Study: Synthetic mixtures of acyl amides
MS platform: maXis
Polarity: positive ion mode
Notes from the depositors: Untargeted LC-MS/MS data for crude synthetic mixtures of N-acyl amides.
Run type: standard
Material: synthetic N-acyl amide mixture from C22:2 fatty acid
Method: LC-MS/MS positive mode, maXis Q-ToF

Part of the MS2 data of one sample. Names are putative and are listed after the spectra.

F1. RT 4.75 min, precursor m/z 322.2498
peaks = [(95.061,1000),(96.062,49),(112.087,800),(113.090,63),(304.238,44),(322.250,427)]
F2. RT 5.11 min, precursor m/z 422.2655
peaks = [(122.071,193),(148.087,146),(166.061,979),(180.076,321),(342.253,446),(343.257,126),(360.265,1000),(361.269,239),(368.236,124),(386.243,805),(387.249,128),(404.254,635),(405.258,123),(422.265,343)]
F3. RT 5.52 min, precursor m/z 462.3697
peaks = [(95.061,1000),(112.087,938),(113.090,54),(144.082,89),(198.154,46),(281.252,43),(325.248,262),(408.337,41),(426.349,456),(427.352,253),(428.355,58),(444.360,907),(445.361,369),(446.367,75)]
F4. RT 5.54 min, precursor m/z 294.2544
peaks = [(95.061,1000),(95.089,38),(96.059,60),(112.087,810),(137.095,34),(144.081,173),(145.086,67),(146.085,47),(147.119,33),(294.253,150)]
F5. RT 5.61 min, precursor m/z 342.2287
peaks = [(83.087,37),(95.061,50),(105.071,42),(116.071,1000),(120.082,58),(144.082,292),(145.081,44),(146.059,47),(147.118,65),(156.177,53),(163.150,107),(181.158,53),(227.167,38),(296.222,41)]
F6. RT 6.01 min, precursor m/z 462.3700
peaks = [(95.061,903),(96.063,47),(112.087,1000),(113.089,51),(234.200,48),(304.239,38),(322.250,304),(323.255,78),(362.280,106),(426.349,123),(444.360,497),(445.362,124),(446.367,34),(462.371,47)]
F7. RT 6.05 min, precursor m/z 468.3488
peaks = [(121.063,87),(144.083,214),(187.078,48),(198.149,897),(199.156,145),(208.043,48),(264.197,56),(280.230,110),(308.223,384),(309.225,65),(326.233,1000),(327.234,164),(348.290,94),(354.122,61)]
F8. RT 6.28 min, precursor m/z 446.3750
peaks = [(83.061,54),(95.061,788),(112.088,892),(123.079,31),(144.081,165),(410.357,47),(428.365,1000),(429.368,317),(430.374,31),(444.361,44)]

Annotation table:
F1 (322.2498): Likely formula C18H31N3O2 ([M+H]+, ion C18H32N3O2+).
Assigned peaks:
  322.250 C18H32N3O2+ (precursor)
  304.238 C18H30N3O+ (H2O lost)
  112.087 C5H10N3+
  95.061 C5H7N2+
F2 (422.2655): Likely formula C22H35N3O5 ([M+H]+, ion C22H36N3O5+).
Assigned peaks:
  422.265 C22H36N3O5+ (precursor)
  404.254 C22H34N3O4+ (H2O lost)
  386.243 C22H32N3O3+ (2 H2O lost)
  360.265 C21H34N3O2+ (CH2O3 lost)
  342.253 C21H32N3O+ (CH4O4 lost)
  180.076 C8H10N3O2+
  166.061 C7H8N3O2+
  148.087 C8H10N3+
  122.071 C6H8N3+
F3 (462.3697): Composition C27H48N3O3+; not identified further.
Assigned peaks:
  444.360 C27H46N3O2+ (H2O lost)
  426.349 C27H44N3O+ (2 H2O lost)
  408.337 C27H42N3+ (3 H2O lost)
  325.248 C18H33N2O3+
  112.087 C5H10N3+
  95.061 C5H7N2+
F4 (294.2544): Likely formula C17H31N3O ([M+H]+, ion C17H32N3O+).
Assigned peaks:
  294.253 C17H32N3O+ (precursor)
  112.087 C5H10N3+
  95.061 C5H7N2+
F5 (342.2287): Likely formula C18H31NO5 ([M+H]+, ion C18H32NO5+).
Assigned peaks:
  296.222 C17H30NO3+ (CH2O2 lost)
  181.158 C12H21O+
  120.082 C8H10N+
  116.071 C5H10NO2+
F6 (462.3700): Level 3: related to *NCCc1ncc[nH]1 with * = one 22:3 acyl chain, with +H2O2 (+34.0055 Da). Formula C27H47N3O3, [M+H]+. Reads as two hydroxyls across a double bond. Treat the relationship as a lead only.
Assigned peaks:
  462.371 C27H48N3O3+ (precursor)
  444.360 C27H46N3O2+ (H2O lost)
  112.087 C5H10N3+
  95.061 C5H7N2+
F7 (468.3488): No confident match or formula.
F8 (446.3750): Level 3: related to *NCCc1ncc[nH]1 with * = one 22:3 acyl chain, with +H2O (+18.0106 Da). That gives C27H48N3O2+. The link is tentative.
Assigned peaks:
  428.365 C27H46N3O+ (H2O lost)
  112.088 C5H10N3+
  95.061 C5H7N2+
  83.061 C4H7N2+
